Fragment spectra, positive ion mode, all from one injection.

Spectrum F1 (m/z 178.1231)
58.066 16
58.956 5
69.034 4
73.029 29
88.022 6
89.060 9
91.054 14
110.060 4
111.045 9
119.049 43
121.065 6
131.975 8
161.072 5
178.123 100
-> Composition C11H16NO+; not identified further. Confidence 1.00. Elutes at 2.5 min.
Structure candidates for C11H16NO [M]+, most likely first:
- 22% trimethyl(phenacyl)azanium, C[N+](C)(C)CC(=O)c1ccccc1
- 14% (2-formylphenyl)methyl-trimethylazanium, C[N+](C)(C)Cc1ccccc1C=O
- 10% (3-formylphenyl)methyl-trimethylazanium, C[N+](C)(C)Cc1cccc(C=O)c1
- 3% (4-formylphenyl)methyl-trimethylazanium, C[N+](C)(C)Cc1ccc(C=O)cc1
- 51% something else
Assigned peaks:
- 58.066 = C3H8N+
- 69.034 = C4H5O+
- 91.054 = C7H7+
- 110.060 = C6H8NO+
- 119.049 = C8H7O+
- 121.065 = C8H9O+
- 178.123 = precursor

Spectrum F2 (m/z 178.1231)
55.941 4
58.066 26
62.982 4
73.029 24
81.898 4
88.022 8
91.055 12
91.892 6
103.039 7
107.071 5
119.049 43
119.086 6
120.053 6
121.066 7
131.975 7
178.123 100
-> Composition C11H16NO+; not identified further. Confidence 1.00. Elutes at 3.0 min.
Structure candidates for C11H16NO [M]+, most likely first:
- 26% trimethyl(phenacyl)azanium, C[N+](C)(C)CC(=O)c1ccccc1
- 20% (2-formylphenyl)methyl-trimethylazanium, C[N+](C)(C)Cc1ccccc1C=O
- 13% (3-formylphenyl)methyl-trimethylazanium, C[N+](C)(C)Cc1cccc(C=O)c1
- 12% [(E)-2-(4-hydroxyphenyl)ethenyl]-trimethylazanium, C[N+](C)(C)C=Cc1ccc(O)cc1
- 5% (4-formylphenyl)methyl-trimethylazanium, C[N+](C)(C)Cc1ccc(C=O)cc1
- 24% something else
Assigned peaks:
- 58.066 = C3H8N+
- 91.055 = C7H7+
- 119.049 = C8H7O+
- 119.086 = C9H11+
- 121.066 = C8H9O+
- 178.123 = precursor

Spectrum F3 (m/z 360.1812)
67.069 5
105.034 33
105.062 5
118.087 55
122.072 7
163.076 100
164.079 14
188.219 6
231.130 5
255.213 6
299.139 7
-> Composition C20H26NO5+; not identified further. Class: Benzene and substituted derivatives. Confidence 0.92. Elutes at 3.0 min.
Assigned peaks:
- 105.034 = C7H5O+
- 163.076 = C10H11O2+

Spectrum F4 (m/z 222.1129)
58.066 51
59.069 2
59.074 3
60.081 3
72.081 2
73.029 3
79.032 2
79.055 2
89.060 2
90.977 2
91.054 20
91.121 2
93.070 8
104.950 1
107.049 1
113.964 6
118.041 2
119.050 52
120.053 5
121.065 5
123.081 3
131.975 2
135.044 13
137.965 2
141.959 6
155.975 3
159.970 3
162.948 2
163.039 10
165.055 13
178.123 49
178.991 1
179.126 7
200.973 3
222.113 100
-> Composition C12H16NO3+; not identified further. Confidence 1.00. Elutes at 3.3 min.
Assigned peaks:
- 58.066 = C3H8N+
- 60.081 = C3H10N+
- 73.029 = C3H5O2+
- 79.055 = C6H7+
- 91.054 = C7H7+
- 93.070 = C7H9+
- 119.050 = C8H7O+
- 121.065 = C8H9O+
- 123.081 = C8H11O+
- 135.044 = C8H7O2+
- 163.039 = C9H7O3+
- 165.055 = C9H9O3+
- 178.123 = C11H16NO+
- 222.113 = precursor

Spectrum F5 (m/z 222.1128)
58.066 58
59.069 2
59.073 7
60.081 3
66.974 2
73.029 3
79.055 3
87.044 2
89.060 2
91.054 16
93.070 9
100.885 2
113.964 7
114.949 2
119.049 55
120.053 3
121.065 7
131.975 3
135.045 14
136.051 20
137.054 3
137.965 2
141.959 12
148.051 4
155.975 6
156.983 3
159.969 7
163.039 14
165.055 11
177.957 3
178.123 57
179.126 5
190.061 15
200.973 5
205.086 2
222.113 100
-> Composition C12H16NO3+; not identified further. Confidence 1.00. Elutes at 2.4 min.
Assigned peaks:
- 58.066 = C3H8N+
- 60.081 = C3H10N+
- 73.029 = C3H5O2+
- 79.055 = C6H7+
- 91.054 = C7H7+
- 93.070 = C7H9+
- 119.049 = C8H7O+
- 121.065 = C8H9O+
- 135.045 = C8H7O2+
- 163.039 = C9H7O3+
- 165.055 = C9H9O3+
- 178.123 = C11H16NO+
- 222.113 = precursor

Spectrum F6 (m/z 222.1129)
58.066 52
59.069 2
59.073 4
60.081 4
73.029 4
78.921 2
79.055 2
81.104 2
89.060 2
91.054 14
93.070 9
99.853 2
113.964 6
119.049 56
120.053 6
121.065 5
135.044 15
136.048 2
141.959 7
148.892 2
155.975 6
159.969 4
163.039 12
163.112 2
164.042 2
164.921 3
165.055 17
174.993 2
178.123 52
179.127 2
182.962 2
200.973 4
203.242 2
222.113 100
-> Composition C12H16NO3+; not identified further. Confidence 1.00. Elutes at 3.0 min.
Assigned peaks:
- 58.066 = C3H8N+
- 60.081 = C3H10N+
- 73.029 = C3H5O2+
- 79.055 = C6H7+
- 91.054 = C7H7+
- 93.070 = C7H9+
- 119.049 = C8H7O+
- 121.065 = C8H9O+
- 135.044 = C8H7O2+
- 163.039 = C9H7O3+
- 165.055 = C9H9O3+
- 178.123 = C11H16NO+
- 222.113 = precursor

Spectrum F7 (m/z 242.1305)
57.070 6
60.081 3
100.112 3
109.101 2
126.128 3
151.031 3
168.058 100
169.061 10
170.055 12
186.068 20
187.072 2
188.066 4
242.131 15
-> [M+H]+ of C13H20ClNO: threo-Dihydrobupropion, CC(NC(C)(C)C)C(O)c1cccc(Cl)c1. Class: Benzene and substituted derivatives. Confidence 0.94. Elutes at 3.2 min.
Structure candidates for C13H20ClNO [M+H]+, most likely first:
- 94% threo-Dihydrobupropion, CC(NC(C)(C)C)C(O)c1cccc(Cl)c1
- 6% something else
Assigned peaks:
- 57.070 = C4H9+
- 168.058 = C9H11ClN+
- 186.068 = C9H13ClNO+
- 242.131 = precursor

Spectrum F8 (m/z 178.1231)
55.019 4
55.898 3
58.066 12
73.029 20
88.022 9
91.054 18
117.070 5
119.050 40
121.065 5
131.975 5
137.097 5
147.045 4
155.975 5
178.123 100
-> Composition C11H16NO+; not identified further. Confidence 1.00. Elutes at 2.3 min.
Structure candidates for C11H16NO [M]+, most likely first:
- 22% trimethyl(phenacyl)azanium, C[N+](C)(C)CC(=O)c1ccccc1
- 14% (2-formylphenyl)methyl-trimethylazanium, C[N+](C)(C)Cc1ccccc1C=O
- 10% (3-formylphenyl)methyl-trimethylazanium, C[N+](C)(C)Cc1cccc(C=O)c1
- 3% (4-formylphenyl)methyl-trimethylazanium, C[N+](C)(C)Cc1ccc(C=O)cc1
- 51% something else
Assigned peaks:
- 55.019 = C3H3O+
- 58.066 = C3H8N+
- 91.054 = C7H7+
- 117.070 = C9H9+
- 119.050 = C8H7O+
- 121.065 = C8H9O+
- 137.097 = C9H13O+
- 178.123 = precursor

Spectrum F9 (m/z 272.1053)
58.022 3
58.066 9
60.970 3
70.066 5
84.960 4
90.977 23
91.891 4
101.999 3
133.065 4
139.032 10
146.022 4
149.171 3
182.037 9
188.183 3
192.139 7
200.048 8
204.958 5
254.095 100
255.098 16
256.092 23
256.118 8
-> C13H19ClNO3+; most likely C13H18ClNO3 as [M+H]+. No structure assigned. Confidence 0.92. Elutes at 2.3 min.
Structure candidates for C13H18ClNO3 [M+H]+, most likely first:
- 12% CC(NC(C)(CO)CO)C(=O)c1cccc(Cl)c1 (in silico)
- 4% CC1NC(C)(CO)COC1(O)c1cccc(Cl)c1 (in silico)
- 3% 2-(3-chlorophenyl)-4-hydroxy-3,5,5-trimethylmorpholin-2-ol, CC1N(O)C(C)(C)COC1(O)c1cccc(Cl)c1
- 81% something else
Assigned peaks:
- 58.066 = C3H8N+
- 70.066 = C4H8N+
- 133.065 = C9H9O+
- 139.032 = C8H8Cl+
- 182.037 = C9H9ClNO+
- 192.139 = C12H18NO+
- 200.048 = C9H11ClNO2+
- 254.095 = C13H17ClNO2+

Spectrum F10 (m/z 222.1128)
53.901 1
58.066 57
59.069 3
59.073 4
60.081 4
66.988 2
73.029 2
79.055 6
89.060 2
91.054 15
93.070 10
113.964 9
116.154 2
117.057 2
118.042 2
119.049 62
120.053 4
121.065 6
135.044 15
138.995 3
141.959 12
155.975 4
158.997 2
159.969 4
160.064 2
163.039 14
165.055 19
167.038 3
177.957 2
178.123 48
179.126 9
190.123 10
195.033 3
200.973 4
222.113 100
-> Composition C12H16NO3+; not identified further. Confidence 1.00. Elutes at 2.8 min.
Assigned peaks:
- 58.066 = C3H8N+
- 60.081 = C3H10N+
- 79.055 = C6H7+
- 91.054 = C7H7+
- 93.070 = C7H9+
- 119.049 = C8H7O+
- 121.065 = C8H9O+
- 135.044 = C8H7O2+
- 163.039 = C9H7O3+
- 165.055 = C9H9O3+
- 178.123 = C11H16NO+
- 222.113 = precursor

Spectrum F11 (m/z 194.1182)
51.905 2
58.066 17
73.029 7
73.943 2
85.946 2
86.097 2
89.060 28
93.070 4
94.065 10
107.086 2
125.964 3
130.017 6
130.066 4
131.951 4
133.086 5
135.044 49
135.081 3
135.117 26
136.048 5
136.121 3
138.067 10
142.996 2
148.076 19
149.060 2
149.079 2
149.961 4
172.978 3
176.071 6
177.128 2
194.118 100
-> Composition C11H16NO2+; not identified further. Confidence 0.99. Elutes at 3.0 min.
Structure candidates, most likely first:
- 22% (3-carboxyphenyl)methyl-trimethylazanium, C[N+](C)(C)Cc1cccc(C(=O)O)c1 as [M]+
- 17% (4-carboxyphenyl)methyl-trimethylazanium, C[N+](C)(C)Cc1ccc(C(=O)O)cc1 as [M]+
- 11% 1,3-Benzodioxolylbutanamine, CCC(N)Cc1ccc2c(c1)OCO2 as [M+H]+
- 3% C[N+](C)(C)CC(=O)c1ccc(O)cc1 as [M]+ (in silico)
- 47% something else
Assigned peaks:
- 58.066 = C3H8N+
- 73.029 = C3H5O2+
- 86.097 = C5H12N+
- 93.070 = C7H9+
- 94.065 = C6H8N+
- 107.086 = C8H11+
- 130.066 = C9H8N+
- 135.044 = C8H7O2+
- 135.081 = C9H11O+
- 135.117 = C10H15+
- 148.076 = C9H10NO+
- 149.060 = C9H9O2+
- 194.118 = precursor

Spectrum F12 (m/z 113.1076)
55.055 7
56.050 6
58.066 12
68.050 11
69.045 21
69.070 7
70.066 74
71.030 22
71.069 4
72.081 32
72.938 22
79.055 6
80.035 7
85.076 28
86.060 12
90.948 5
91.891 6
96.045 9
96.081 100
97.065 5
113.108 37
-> Composition C6H13N2+; not identified further. Confidence 1.00. Elutes at 3.3 min.
Assigned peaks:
- 55.055 = C4H7+
- 56.050 = C3H6N+
- 58.066 = C3H8N+
- 68.050 = C4H6N+
- 69.045 = C3H5N2+
- 69.070 = C5H9+
- 70.066 = C4H8N+
- 72.081 = C4H10N+
- 85.076 = C4H9N2+
- 96.081 = C6H10N+
- 113.108 = precursor

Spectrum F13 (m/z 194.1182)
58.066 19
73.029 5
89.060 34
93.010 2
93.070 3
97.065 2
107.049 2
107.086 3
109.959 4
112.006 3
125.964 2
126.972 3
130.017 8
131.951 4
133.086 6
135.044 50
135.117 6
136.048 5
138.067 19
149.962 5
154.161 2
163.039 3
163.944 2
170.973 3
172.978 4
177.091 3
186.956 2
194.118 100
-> Composition C11H16NO2+; not identified further. Confidence 0.99. Elutes at 2.8 min.
Structure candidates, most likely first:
- 22% (3-carboxyphenyl)methyl-trimethylazanium, C[N+](C)(C)Cc1cccc(C(=O)O)c1 as [M]+
- 17% (4-carboxyphenyl)methyl-trimethylazanium, C[N+](C)(C)Cc1ccc(C(=O)O)cc1 as [M]+
- 11% 1,3-Benzodioxolylbutanamine, CCC(N)Cc1ccc2c(c1)OCO2 as [M+H]+
- 3% C[N+](C)(C)CC(=O)c1ccc(O)cc1 as [M]+ (in silico)
- 47% something else
Assigned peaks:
- 58.066 = C3H8N+
- 73.029 = C3H5O2+
- 93.070 = C7H9+
- 97.065 = C6H9O+
- 107.086 = C8H11+
- 135.044 = C8H7O2+
- 135.117 = C10H15+
- 177.091 = C11H13O2+
- 194.118 = precursor

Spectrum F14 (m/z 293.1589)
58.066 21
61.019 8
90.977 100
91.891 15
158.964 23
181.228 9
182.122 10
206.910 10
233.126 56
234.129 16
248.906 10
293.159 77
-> Unassigned. Elutes at 2.6 min.

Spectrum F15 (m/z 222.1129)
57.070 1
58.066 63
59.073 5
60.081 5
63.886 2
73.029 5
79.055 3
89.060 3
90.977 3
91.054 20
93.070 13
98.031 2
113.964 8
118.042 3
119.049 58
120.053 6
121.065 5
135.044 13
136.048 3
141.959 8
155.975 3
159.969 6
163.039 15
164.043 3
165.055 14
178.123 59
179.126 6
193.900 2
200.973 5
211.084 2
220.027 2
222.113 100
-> Composition C12H16NO3+; not identified further. Confidence 1.00. Elutes at 3.1 min.
Assigned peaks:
- 58.066 = C3H8N+
- 60.081 = C3H10N+
- 73.029 = C3H5O2+
- 79.055 = C6H7+
- 91.054 = C7H7+
- 93.070 = C7H9+
- 119.049 = C8H7O+
- 121.065 = C8H9O+
- 135.044 = C8H7O2+
- 163.039 = C9H7O3+
- 165.055 = C9H9O3+
- 178.123 = C11H16NO+
- 222.113 = precursor

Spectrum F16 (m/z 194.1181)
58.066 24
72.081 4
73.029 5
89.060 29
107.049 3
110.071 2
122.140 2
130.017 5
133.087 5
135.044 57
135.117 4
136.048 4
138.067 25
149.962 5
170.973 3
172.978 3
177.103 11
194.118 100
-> Composition C11H16NO2+; not identified further. Confidence 0.99. Elutes at 2.6 min.
Structure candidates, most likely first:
- 13% (3-carboxyphenyl)methyl-trimethylazanium, C[N+](C)(C)Cc1cccc(C(=O)O)c1 as [M]+
- 9% (4-carboxyphenyl)methyl-trimethylazanium, C[N+](C)(C)Cc1ccc(C(=O)O)cc1 as [M]+
- 3% 1,3-Benzodioxolylbutanamine, CCC(N)Cc1ccc2c(c1)OCO2 as [M+H]+
- 75% something else
Assigned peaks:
- 58.066 = C3H8N+
- 72.081 = C4H10N+
- 73.029 = C3H5O2+
- 107.049 = C7H7O+
- 135.044 = C8H7O2+
- 135.117 = C10H15+
- 194.118 = precursor

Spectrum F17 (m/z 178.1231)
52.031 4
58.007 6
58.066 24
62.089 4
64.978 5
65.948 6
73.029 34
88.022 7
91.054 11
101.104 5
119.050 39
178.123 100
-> Composition C11H16NO+; not identified further. Confidence 1.00. Elutes at 3.3 min.
Structure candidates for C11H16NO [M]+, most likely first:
- 30% trimethyl(phenacyl)azanium, C[N+](C)(C)CC(=O)c1ccccc1
- 23% (2-formylphenyl)methyl-trimethylazanium, C[N+](C)(C)Cc1ccccc1C=O
- 8% (3-formylphenyl)methyl-trimethylazanium, C[N+](C)(C)Cc1cccc(C=O)c1
- 5% (4-formylphenyl)methyl-trimethylazanium, C[N+](C)(C)Cc1ccc(C=O)cc1
- 34% something else
Assigned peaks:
- 58.066 = C3H8N+
- 91.054 = C7H7+
- 119.050 = C8H7O+
- 178.123 = precursor

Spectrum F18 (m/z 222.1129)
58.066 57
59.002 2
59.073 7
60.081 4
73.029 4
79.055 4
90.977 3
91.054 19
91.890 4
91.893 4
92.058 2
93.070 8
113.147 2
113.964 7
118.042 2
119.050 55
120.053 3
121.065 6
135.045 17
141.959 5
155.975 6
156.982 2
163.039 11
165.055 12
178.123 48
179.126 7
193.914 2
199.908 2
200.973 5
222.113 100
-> Composition C12H16NO3+; not identified further. Confidence 1.00. Elutes at 2.6 min.
Assigned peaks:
- 58.066 = C3H8N+
- 60.081 = C3H10N+
- 73.029 = C3H5O2+
- 79.055 = C6H7+
- 91.054 = C7H7+
- 93.070 = C7H9+
- 119.050 = C8H7O+
- 121.065 = C8H9O+
- 135.045 = C8H7O2+
- 163.039 = C9H7O3+
- 165.055 = C9H9O3+
- 178.123 = C11H16NO+
- 222.113 = precursor

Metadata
Organism: Homo sapiens
Instrument: Q Exactive
This injection: material: serum
Study: U19 T1000 Serum Untargeted Metabolomics
Keywords: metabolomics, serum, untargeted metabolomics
